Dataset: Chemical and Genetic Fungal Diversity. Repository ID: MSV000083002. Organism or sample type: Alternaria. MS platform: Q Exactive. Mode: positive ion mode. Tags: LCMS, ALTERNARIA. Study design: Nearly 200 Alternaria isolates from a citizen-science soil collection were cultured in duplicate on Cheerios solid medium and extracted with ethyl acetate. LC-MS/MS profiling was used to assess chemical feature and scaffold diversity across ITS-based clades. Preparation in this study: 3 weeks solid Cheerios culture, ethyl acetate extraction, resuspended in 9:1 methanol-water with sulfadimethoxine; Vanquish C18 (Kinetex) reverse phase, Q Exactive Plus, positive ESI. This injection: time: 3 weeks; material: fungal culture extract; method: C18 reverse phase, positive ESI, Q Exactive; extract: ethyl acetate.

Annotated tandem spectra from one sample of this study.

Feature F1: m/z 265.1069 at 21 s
	55.0545	8 C4H7+
	57.0701	8 C4H9+
	67.0543	17 C5H7+
	69.0699	14 C5H9+
	81.0698	18 C6H9+
	83.0491	16 C5H7O+
	83.0855	12 C6H11+
	93.0696	7 C7H9+
	95.0490	36 C6H7O+
	95.0854	22 C7H11+
	97.0280	7 C5H5O2+
	97.0644	7 C6H9O+
	97.1010	9 C7H13+
	99.0440	11 C5H7O2+
	107.0852	7 C8H11+
	109.1011	17 C8H13+
	121.1008	11 C9H13+
	126.0549	7
	134.0325	12
	135.1168	11 C10H15+
	139.0388	42 C7H7O3+
	139.0749	8 C8H11O2+
	149.1318	8 C11H17+
	153.0545	9 C8H9O3+
	167.0700	11 C9H11O3+ (loss of C5H6O2)
	168.0779	100 C9H12O3+•
	191.0698	10 C11H11O3+ (loss of C3H6O2)
	191.1066	7 C12H15O2+ (loss of C2H2O3)
	197.0127	9
	203.1064	37 C13H15O2+ (loss of CH2O3)
	205.0858	8 C12H13O3+ (loss of C2H4O2)
	219.0651	14 C12H11O4+ (loss of C2H6O)
	219.1001	9
	247.0958	23 C14H15O4+ (loss of H2O)
	247.2414	14
	265.1059	93 precursor
What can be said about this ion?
The ion is C14H17O5+.

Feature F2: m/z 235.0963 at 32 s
	69.0334	4
	81.0698	4
	83.0490	3
	93.0697	4
	95.0490	7 C6H7O+
	97.0646	3
	107.0489	13 C7H7O+
	121.0648	4
	129.0689	3
	136.0755	10
	137.0597	4
	141.0543	4 C7H9O3+ (loss of C6H6O)
	159.0649	6 C7H11O4+ (loss of C6H4)
	161.0597	4
	161.0958	17 C11H13O+ (loss of C2H2O3)
	165.0543	39 C9H9O3+ (loss of C4H6O)
	172.0963	5
	174.0672	10
	175.0750	33 C11H11O2+ (loss of C2H4O2)
	179.1063	4 C11H15O2+ (loss of C2O2)
	181.0857	7 C10H13O3+ (loss of C3H2O)
	185.0442	3
	185.0595	15 C12H9O2+ (loss of CH6O2)
	189.0907	39 C12H13O2+ (loss of CH2O2)
	191.0699	22 C11H11O3+ (loss of C2H4O)
	191.1058	3
	193.0490	11 C10H9O4+ (loss of C3H6)
	193.9293	4
	194.9962	5
	207.0649	10 C11H11O4+ (loss of C2H4)
	211.9409	4
	213.0067	9
	217.0498	6
	217.0855	100 C13H13O3+ (loss of H2O)
	218.0892	8
	235.0952	64 precursor
Best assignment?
Likely formula C13H14O4 ([M+H]+, ion C13H15O4+).

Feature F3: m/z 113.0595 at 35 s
	53.0025	2 C3HO+ (loss of C3H8O)
	55.0181	2
	55.0543	1
	57.0337	4 C3H5O+ (loss of C3H4O)
	57.0702	2
	67.0542	19 C5H7+ (loss of CH2O2)
	68.0495	18
	69.0335	59 C4H5O+ (loss of C2H4O)
	69.0699	4 C5H9+ (loss of CO2)
	70.0287	14
	70.0651	3
	71.0491	13 C4H7O+ (loss of C2H2O)
	72.0807	2
	72.9370	11
	79.0541	4
	84.0806	1
	85.0283	3 C4H5O2+ (loss of C2H4)
	85.0646	6 C5H9O+ (loss of CO)
	86.0599	2
	90.9475	6
	94.0288	1
	95.0236	1
	95.0490	14 C6H7O+ (loss of H2O)
	95.0854	3
	96.0078	7
	96.0443	1
	96.0806	8
	97.0651	1
	108.9581	2
	113.0595	100 precursor
Which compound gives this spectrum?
The ion is C6H9O2+.
Structure candidates for C6H10O3 [M+H-H2O]+, most likely first: (Hydroxyethyl)methacrylate, C=C(C)C(=O)OCCO 0.14; something else 0.86
